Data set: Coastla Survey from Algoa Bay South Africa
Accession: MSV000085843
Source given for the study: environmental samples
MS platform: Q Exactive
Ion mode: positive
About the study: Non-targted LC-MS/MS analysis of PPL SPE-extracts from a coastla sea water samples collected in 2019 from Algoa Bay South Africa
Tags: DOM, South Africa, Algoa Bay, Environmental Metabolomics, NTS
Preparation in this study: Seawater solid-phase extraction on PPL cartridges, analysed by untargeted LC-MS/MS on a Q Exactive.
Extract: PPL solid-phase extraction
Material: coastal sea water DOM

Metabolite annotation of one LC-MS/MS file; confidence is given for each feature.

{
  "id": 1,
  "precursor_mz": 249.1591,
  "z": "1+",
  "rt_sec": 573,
  "peaks": [[91.055, 13.3, "C7H7+"], [95.086, 6.9, "C7H11+"], [105.070, 7.6, "C8H9+"], [107.086, 8.1, "C8H11+"], [109.102, 7.1, "C8H13+"], [117.070, 32.5, "C9H9+"], [119.086, 9.9, "C9H11+"], [121.101, 6.8, "C9H13+"], [133.101, 7.8, "C10H13+"], [134.096, 8.9, "C9H12N+"], [147.117, 6.4, "C11H15+"], [152.107, 100.0, "C9H14NO+ (C5H7NO lost)"], [162.091, 11.4, "C10H12NO+ (C4H9NO lost)"], [171.116, 6.5, "C13H15+ (CH6N2O2 lost)"], [175.075, 8.6, "C11H11O2+ (C3H10N2 lost)"], [175.112, 7.5, "C12H15O+ (C2H6N2O lost)"], [189.127, 10.9, "C13H17O+ (CH4N2O lost)"], [191.143, 7.8, "C13H19O+ (CH2N2O lost)"], [203.144, 6.5], [217.159, 9.4], [231.136, 11.7], [249.159, 62.6, "precursor"]]
}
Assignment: C14H21N2O2+; most likely C14H20N2O2 as [M+H]+. No structure assigned. Class: Carboxylic acids and derivatives. (p = 0.97).
Structure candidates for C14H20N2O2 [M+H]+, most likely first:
0.23 O=C(NC(CO)Cc1ccccc1)C1CCCN1
0.77 none of these

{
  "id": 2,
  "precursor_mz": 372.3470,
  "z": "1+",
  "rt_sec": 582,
  "peaks": [[88.076, 100.0, "C4H10NO+"], [106.087, 24.0, "C4H12NO2+"], [311.294, 48.7, "C20H39O2+ (C2H7NO lost)"], [372.347, 35.9, "precursor"]]
}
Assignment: C22H46NO3+; most likely C22H45NO3 as [M+H]+. No structure assigned. Class: Fatty Acyls. (p = 0.99).
Structure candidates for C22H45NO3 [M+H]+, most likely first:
0.28 N,N-bis(2-hydroxyethyl)octadecanamide, CCCCCCCCCCCCCCCCCC(=O)N(CCO)CCO
0.24 2-(2-hydroxyethylamino)ethyl octadecanoate, CCCCCCCCCCCCCCCCCC(=O)OCCNCCO
0.48 none of these

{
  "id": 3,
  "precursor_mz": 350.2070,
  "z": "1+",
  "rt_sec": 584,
  "peaks": [[86.061, 49.4, "C4H8NO+"], [91.055, 7.2, "C7H7+"], [117.070, 15.8, "C9H9+"], [134.096, 3.1], [152.107, 60.7, "C9H14NO+"], [171.113, 100.0, "C8H15N2O2+"], [199.108, 30.9, "C9H15N2O3+"], [217.118, 4.0], [219.150, 4.5, "C13H19N2O+"], [237.160, 20.5, "C13H21N2O2+"], [332.196, 20.0, "C18H26N3O3+ (H2O lost)"], [350.207, 11.1, "precursor"]]
}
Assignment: C18H28N3O4+; most likely C18H27N3O4 as [M+H]+. No structure assigned. Class: Carboxylic acids and derivatives. (p = 1.00)

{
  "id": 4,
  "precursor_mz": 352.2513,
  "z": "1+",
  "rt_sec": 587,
  "peaks": [[81.070, 17.1, "C6H9+"], [83.086, 9.3, "C6H11+"], [95.086, 23.0, "C7H11+"], [97.102, 6.7, "C7H13+"], [101.060, 4.2, "C5H9O2+"], [105.996, 10.0, "C2H4NO2S+"], [109.102, 16.2, "C8H13+"], [123.117, 7.1, "C9H15+"], [124.006, 63.1, "C2H6NO3S+"], [133.102, 5.7, "C10H13+"], [142.939, 4.0], [149.023, 4.8], [150.026, 4.1], [159.117, 4.0], [173.132, 5.1, "C13H17+"], [252.268, 12.5], [289.217, 4.8], [299.202, 6.7], [311.127, 5.9], [317.211, 9.3], [334.241, 100.0, "C17H36NO3S+ (H2O lost)"], [352.254, 23.0, "precursor"]]
}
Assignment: C17H38NO4S+; most likely C17H37NO4S as [M+H]+. No structure assigned. Class: Organic sulfonic acids and derivatives. (p = 0.95).
Structure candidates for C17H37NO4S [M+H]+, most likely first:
0.30 Capnine, CC(C)CCCCCCCCCCCC(O)C(N)CS(=O)(=O)O
0.08 CCCCCCCCCCCCCCC(O)C(N)CS(=O)(=O)O (in silico)
0.62 none of these

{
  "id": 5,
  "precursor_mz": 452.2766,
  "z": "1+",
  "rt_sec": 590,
  "peaks": [[81.071, 15.6, "C6H9+"], [83.086, 7.4, "C6H11+"], [91.055, 6.4, "C7H7+"], [93.070, 7.4, "C7H9+"], [95.086, 12.5, "C7H11+"], [97.066, 6.1, "C6H9O+"], [97.102, 6.0, "C7H13+"], [105.070, 6.3, "C8H9+"], [107.086, 11.0, "C8H11+"], [109.102, 12.9, "C8H13+"], [119.086, 10.7, "C9H11+"], [121.101, 12.9, "C9H13+"], [133.101, 7.4, "C10H13+"], [135.117, 9.1, "C10H15+"], [139.112, 7.2, "C9H15O+"], [145.102, 8.0, "C11H13+"], [146.060, 11.2, "C9H8NO+"], [150.077, 97.5, "C5H12NO4+"], [155.010, 6.9, "C3H8O5P+"], [163.112, 6.6, "C11H15O+"], [280.263, 7.5], [311.258, 100.0]]
}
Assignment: Fragments are those of a lysophosphatidylethanolamine. Mass fits LPE 16:1, C21H42NO7P, as [M+H]+. Double-bond position and branching are not determined.

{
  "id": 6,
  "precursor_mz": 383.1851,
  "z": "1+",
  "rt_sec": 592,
  "peaks": [[81.071, 24.1, "C6H9+"], [95.086, 3.7], [99.081, 5.7, "C6H11O+"], [107.086, 3.9], [109.101, 4.8, "C8H13+"], [119.086, 3.6], [127.076, 13.1, "C7H11O2+"], [133.101, 3.7], [145.085, 11.2, "C7H13O3+"], [179.085, 3.4], [183.080, 17.3, "C13H11O+"], [193.101, 6.5, "C15H13+"], [195.081, 12.5, "C14H11O+"], [196.088, 5.8], [197.096, 55.6, "C14H13O+"], [210.067, 3.6], [211.112, 5.8, "C15H15O+"], [221.096, 18.2, "C16H13O+"], [224.083, 22.2, "C15H12O2+•"], [225.091, 100.0, "C15H13O2+"], [239.107, 85.8, "C16H15O2+"], [383.184, 5.0, "precursor"]]
}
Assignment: Best ion formula, uncertain: C23H27O5+. (p = 0.84)

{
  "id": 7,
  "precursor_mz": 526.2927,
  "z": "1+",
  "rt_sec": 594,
  "peaks": [[79.055, 19.8, "C6H7+"], [81.070, 17.2, "C6H9+"], [91.055, 23.3, "C7H7+"], [93.070, 20.1, "C7H9+"], [95.050, 4.1, "C6H7O+"], [95.086, 13.8, "C7H11+"], [101.060, 4.9, "C5H9O2+"], [105.070, 15.1, "C8H9+"], [107.086, 10.8, "C8H11+"], [109.102, 5.7, "C8H13+"], [117.070, 11.3, "C9H9+"], [119.086, 14.9, "C9H11+"], [121.101, 8.6, "C9H13+"], [129.070, 4.6, "C10H9+"], [131.086, 10.3, "C10H11+"], [133.101, 10.3, "C10H13+"], [135.117, 5.1, "C10H15+"], [143.086, 5.8, "C11H11+"], [145.101, 9.9, "C11H13+"], [147.117, 5.2, "C11H15+"], [159.117, 4.3, "C12H15+"], [385.273, 100.0]]
}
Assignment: Level 3: LPE 22:6 | C27H44NO7P | [M+H]+.

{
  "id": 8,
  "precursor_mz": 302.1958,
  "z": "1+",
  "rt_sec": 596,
  "peaks": [[81.070, 5.5, "C6H9+"], [95.086, 6.3, "C7H11+"], [97.065, 8.2, "C6H9O+"], [109.065, 7.5, "C7H9O+"], [111.081, 19.6, "C7H11O+"], [123.081, 6.3, "C8H11O+"], [139.075, 10.6, "C8H11O2+"], [141.091, 15.9, "C8H13O2+"], [151.075, 15.5, "C9H11O2+"], [163.148, 6.1, "C12H19+"], [165.127, 8.2, "C11H17O+"], [167.107, 61.7, "C10H15O2+"], [169.086, 40.5, "C9H13O3+"], [179.143, 27.6, "C12H19O+"], [197.153, 26.0, "C12H21O2+"], [207.138, 22.8, "C13H19O2+ (C2H9NO3 lost)"], [211.133, 59.0, "C12H19O3+ (C3H9NO2 lost)"], [225.148, 51.7, "C13H21O3+ (C2H7NO2 lost)"], [253.143, 100.0, "C14H21O4+ (CH7NO lost)"], [267.159, 63.4, "C15H23O4+ (H2O + NH3 lost)"], [284.287, 7.5], [285.170, 9.7, "C15H25O5+ (NH3 lost)"]]
}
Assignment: The ion is C15H28NO5+. (p = 1.00)

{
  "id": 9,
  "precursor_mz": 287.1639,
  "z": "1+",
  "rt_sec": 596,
  "peaks": [[81.071, 5.0, "C6H9+"], [93.070, 19.9, "C7H9+"], [95.086, 17.6, "C7H11+"], [105.070, 5.8, "C8H9+"], [109.101, 6.7, "C8H13+"], [119.086, 5.6, "C9H11+"], [121.101, 12.6, "C9H13+"], [123.081, 6.4, "C8H11O+"], [137.096, 12.6, "C9H13O+"], [147.080, 4.9, "C10H11O+"], [149.060, 19.3, "C9H9O2+"], [165.091, 100.0, "C10H13O2+"], [171.080, 5.8, "C12H11O+"], [175.112, 7.2, "C12H15O+"], [187.112, 39.9, "C13H15O+"], [189.091, 11.5, "C12H13O2+ (C6H10O lost)"], [190.135, 10.2, "C13H18O+•"], [227.143, 5.9, "C16H19O+ (C2H4O2 lost)"], [229.122, 19.1, "C15H17O2+ (C3H6O lost)"], [245.153, 20.4, "C16H21O2+ (C2H2O lost)"], [269.154, 6.1, "C18H21O2+ (H2O lost)"], [287.164, 70.9, "precursor"]]
}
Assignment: The ion is C18H23O3+. (p = 0.99)

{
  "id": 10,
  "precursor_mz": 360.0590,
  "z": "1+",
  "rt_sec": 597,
  "peaks": [[91.055, 8.4, "C7H7+"], [117.070, 6.7, "C9H9+"], [141.070, 3.9], [159.068, 18.6, "C10H9NO+•"], [168.965, 5.1, "C7H6Br+"], [178.078, 3.5], [179.086, 8.3, "C14H11+"], [180.093, 5.8], [206.096, 4.2, "C15H12N+"], [210.963, 8.2], [220.112, 20.6, "C16H14N+"], [221.120, 3.2], [223.970, 17.3, "C9H7BrNO+"], [232.112, 9.6, "C17H14N+"], [233.083, 3.1], [234.091, 4.5, "C16H12NO+"], [236.978, 4.1], [248.107, 49.7, "C17H14NO+"], [249.115, 100.0, "C17H15NO+•"], [300.037, 11.1], [328.033, 14.6, "C17H15BrNO+ (CH4O lost)"]]
}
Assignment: C18H19BrNO2+; most likely C18H18BrNO2 as [M+H]+. No structure assigned. (p = 0.94)

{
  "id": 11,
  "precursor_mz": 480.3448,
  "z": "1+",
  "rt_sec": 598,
  "peaks": [[86.097, 10.3, "C5H12N+"], [104.107, 100.0, "C5H14NO+"], [125.000, 5.8, "C2H6O4P+"], [184.073, 12.7, "C5H15NO4P+"], [480.345, 14.4, "precursor"]]
}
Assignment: The ion is C24H51NO6P+. Class: Glycerophospholipids. (p = 1.00)

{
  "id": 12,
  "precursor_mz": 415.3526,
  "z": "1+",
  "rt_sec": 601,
  "peaks": [[115.087, 100.0, "C5H11N2O+"], [116.071, 9.0, "C5H10NO2+"], [361.322, 3.1], [369.253, 3.2], [379.332, 9.2, "C23H43N2O2+ (2 H2O lost)"], [397.342, 10.2, "C23H45N2O3+ (H2O lost)"], [415.347, 4.5]]
}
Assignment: C23H47N2O4+; most likely C23H46N2O4 as [M+H]+. No structure assigned. Class: Carboxylic acids and derivatives. (p = 0.98).
Structure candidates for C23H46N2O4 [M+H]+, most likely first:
0.20 3-hydroxyoctadecanoyl ornithine, CCCCCCCCCCCCCCCC(O)CC(=O)NC(CCCN)C(=O)O
0.80 none of these

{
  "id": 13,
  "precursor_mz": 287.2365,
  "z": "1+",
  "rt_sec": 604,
  "peaks": [[81.070, 76.4, "C6H9+"], [83.086, 15.2, "C6H11+"], [95.086, 24.1, "C7H11+"], [105.070, 65.9, "C8H9+"], [107.086, 16.5, "C8H11+"], [109.101, 74.2, "C8H13+"], [119.086, 27.7, "C9H11+"], [121.101, 20.7, "C9H13+"], [133.101, 20.5, "C10H13+"], [135.080, 77.0, "C9H11O+"], [149.096, 14.9, "C10H13O+"], [159.117, 20.8, "C12H15+"], [161.132, 43.3, "C12H17+"], [173.132, 15.9, "C13H17+"], [175.148, 100.0, "C13H19+"], [177.164, 29.4, "C13H21+"], [189.164, 16.6, "C14H21+ (C6H10O lost)"], [205.159, 59.2, "C14H21O+ (C6H10 lost)"], [217.159, 16.9, "C15H21O+ (C5H10 lost)"], [231.210, 25.6, "C17H27+ (C3H4O lost)"], [269.226, 21.0], [287.236, 94.2, "precursor"]]
}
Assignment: The ion is C20H31O+. (p = 1.00)

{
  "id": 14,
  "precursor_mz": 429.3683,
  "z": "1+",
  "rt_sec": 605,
  "peaks": [[84.081, 29.2, "C5H10N+"], [111.092, 4.4, "C6H11N2+"], [116.071, 21.7, "C5H10NO2+"], [129.102, 100.0, "C6H13N2O+"], [147.113, 12.2, "C6H15N2O2+"], [155.081, 4.3, "C7H11N2O2+"], [175.015, 3.1], [331.130, 7.6], [375.337, 3.4], [393.348, 6.5, "C24H45N2O2+ (2 H2O lost)"], [398.325, 3.1], [411.358, 8.5, "C24H47N2O3+ (H2O lost)"], [429.369, 44.8, "precursor"]]
}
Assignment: C24H49N2O4+; most likely C24H48N2O4 as [M+H]+. No structure assigned. Class: Carboxylic acids and derivatives. (p = 0.97).
Structure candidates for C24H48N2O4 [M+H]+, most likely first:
0.17 CCCCCCCCCCCCCCCC(O)CC(=O)NC(CCCCN)C(=O)O (in silico)
0.04 CCCCCCCCCCCCCCCCC(O)CC(=O)NC(CCCN)C(=O)O (in silico)
0.79 none of these

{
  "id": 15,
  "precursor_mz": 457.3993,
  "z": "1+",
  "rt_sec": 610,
  "peaks": [[83.086, 1.5], [88.076, 3.3, "C4H10NO+"], [95.086, 1.4], [97.102, 1.7, "C7H13+"], [112.076, 5.0, "C6H10NO+"], [114.055, 1.4], [116.071, 42.3, "C5H10NO2+"], [121.101, 1.6], [158.081, 16.5, "C7H12NO3+"], [380.316, 10.7, "C23H42NO3+ (C3H11NO lost)"], [398.326, 22.3, "C23H44NO4+ (C3H9N lost)"], [457.400, 100.0, "precursor"]]
}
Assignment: The ion is C26H53N2O4+. (p = 0.99)

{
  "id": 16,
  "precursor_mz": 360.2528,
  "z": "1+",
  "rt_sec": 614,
  "peaks": [[79.055, 45.3, "C6H7+"], [81.070, 40.1, "C6H9+"], [88.051, 55.7], [91.055, 100.0, "C7H7+"], [93.070, 74.9, "C7H9+"], [95.086, 56.3, "C7H11+"], [107.086, 59.8, "C8H11+"], [109.101, 52.5, "C8H13+"], [117.070, 30.7, "C9H9+"], [119.086, 36.8, "C9H11+"], [121.101, 72.3, "C9H13+"], [131.086, 42.4, "C10H11+"], [133.101, 30.9, "C10H13+"], [135.117, 73.2, "C10H15+"], [143.086, 34.0, "C11H11+"], [145.101, 32.5, "C11H13+"], [169.101, 33.0, "C13H13+"], [197.133, 29.1, "C15H17+"], [268.300, 42.9], [324.196, 36.5], [325.216, 39.8, "C22H29O2+ (H2O + NH3 lost)"], [342.207, 40.0]]
}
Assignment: The ion is C22H34NO3+. (p = 1.00)

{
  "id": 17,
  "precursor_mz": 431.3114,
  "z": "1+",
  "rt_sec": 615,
  "peaks": [[81.070, 5.2, "C6H9+"], [83.086, 4.5, "C6H11+"], [88.040, 4.4, "C3H6NO2+"], [95.086, 5.8, "C7H11+"], [97.102, 5.5, "C7H13+"], [106.050, 41.7, "C3H8NO3+"], [109.101, 4.1, "C8H13+"], [116.034, 17.6, "C4H6NO3+"], [121.101, 4.6, "C9H13+"], [135.117, 3.3], [145.061, 100.0, "C5H9N2O3+"], [163.071, 7.6, "C5H11N2O4+"], [187.071, 5.1, "C7H11N2O4+"], [233.226, 5.0, "C17H29+"], [251.237, 4.2, "C17H31O+"], [280.263, 21.7, "C18H34NO+"], [298.274, 25.2, "C18H36NO2+"], [326.269, 27.1, "C19H36NO3+"], [395.291, 15.2, "C22H39N2O4+ (2 H2O lost)"], [413.301, 25.8, "C22H41N2O5+ (H2O lost)"]]
}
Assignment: C22H43N2O6+; most likely C22H42N2O6 as [M+H]+. No structure assigned. Class: Carboxylic acids and derivatives. (p = 0.99).
Structure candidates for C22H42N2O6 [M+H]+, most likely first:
0.30 N-3-hydroxy-13-methyl-hexadecanoyl glycyl-serine, CC(C)CCCCCCCCCCCC(O)CC(=O)NCC(=O)NC(CO)C(=O)O
0.03 CCCCCCCCCCCCCCC(O)CC(=O)NCC(=O)NC(CO)C(=O)O (in silico)
0.03 CCCC(C)CCCCCCCCCC(O)CC(=O)NCC(=O)NC(CO)C(=O)O
0.64 none of these

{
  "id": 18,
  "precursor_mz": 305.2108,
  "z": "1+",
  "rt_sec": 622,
  "peaks": [[81.070, 19.3, "C6H9+"], [85.102, 28.9, "C6H13+"], [89.060, 45.1], [93.070, 14.4, "C7H9+"], [95.086, 24.4, "C7H11+"], [105.070, 18.6, "C8H9+"], [107.086, 16.4, "C8H11+"], [109.101, 18.6, "C8H13+"], [119.086, 15.8, "C9H11+"], [121.101, 22.4, "C9H13+"], [123.117, 11.4, "C9H15+"], [133.101, 16.3, "C10H13+"], [135.117, 12.9, "C10H15+"], [145.101, 9.8, "C11H13+"], [147.117, 29.7, "C11H15+"], [149.133, 11.3, "C11H17+"], [151.097, 21.7], [159.117, 12.8, "C12H15+"], [161.132, 100.0, "C12H17+"], [217.195, 13.2, "C16H25+ (C3H4O3 lost)"], [287.237, 26.9], [305.211, 44.5, "precursor"]]
}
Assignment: C19H29O3+; most likely C19H28O3 as [M+H]+. No structure assigned. (p = 0.81)

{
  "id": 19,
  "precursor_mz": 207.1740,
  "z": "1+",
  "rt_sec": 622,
  "peaks": [[79.055, 2.3, "C6H7+"], [81.070, 11.9, "C6H9+"], [91.055, 2.2, "C7H7+"], [93.070, 3.2, "C7H9+"], [95.050, 3.6, "C6H7O+"], [95.086, 5.6, "C7H11+"], [97.102, 2.4, "C7H13+"], [105.070, 5.9, "C8H9+"], [107.086, 9.3, "C8H11+"], [109.065, 18.8, "C7H9O+ (C7H14 lost)"], [109.101, 4.5, "C8H13+ (C6H10O lost)"], [111.081, 2.1, "C7H11O+ (C7H12 lost)"], [119.086, 3.7, "C9H11+ (C5H12O lost)"], [121.102, 2.7, "C9H13+ (C5H10O lost)"], [123.117, 3.0, "C9H15+ (C5H8O lost)"], [133.101, 6.2, "C10H13+ (C4H10O lost)"], [137.096, 2.7, "C9H13O+ (C5H10 lost)"], [147.117, 3.6, "C11H15+ (C3H8O lost)"], [151.112, 4.2, "C10H15O+ (C4H8 lost)"], [165.113, 2.8], [165.127, 7.9, "C11H17O+ (C3H6 lost)"], [207.174, 100.0, "precursor"]]
}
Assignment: The ion is C14H23O+. (p = 1.00)

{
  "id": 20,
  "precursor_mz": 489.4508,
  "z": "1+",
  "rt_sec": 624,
  "peaks": [[79.055, 9.6, "C6H7+"], [81.070, 84.1, "C6H9+"], [83.086, 32.4, "C6H11+"], [93.070, 25.8, "C7H9+"], [95.049, 9.2, "C6H7O+"], [95.086, 100.0, "C7H11+"], [97.102, 36.7, "C7H13+"], [105.070, 9.8, "C8H9+"], [107.086, 23.8, "C8H11+"], [109.065, 8.6, "C7H9O+"], [109.101, 73.1, "C8H13+"], [111.117, 15.3, "C8H15+"], [119.086, 13.8, "C9H11+"], [121.101, 34.9, "C9H13+"], [123.117, 38.2, "C9H15+"], [133.101, 10.9, "C10H13+"], [135.117, 30.4, "C10H15+"], [137.133, 12.7, "C10H17+"], [147.117, 8.5, "C11H15+"], [149.133, 16.9, "C11H17+"], [399.399, 12.9, "C29H51+ (H10O5 lost)"], [417.410, 16.1, "C29H53O+ (H8O4 lost)"]]
}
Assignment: C29H61O5+; most likely C29H60O5 as [M+H]+. No structure assigned. Class: Fatty Acyls. (p = 0.95)
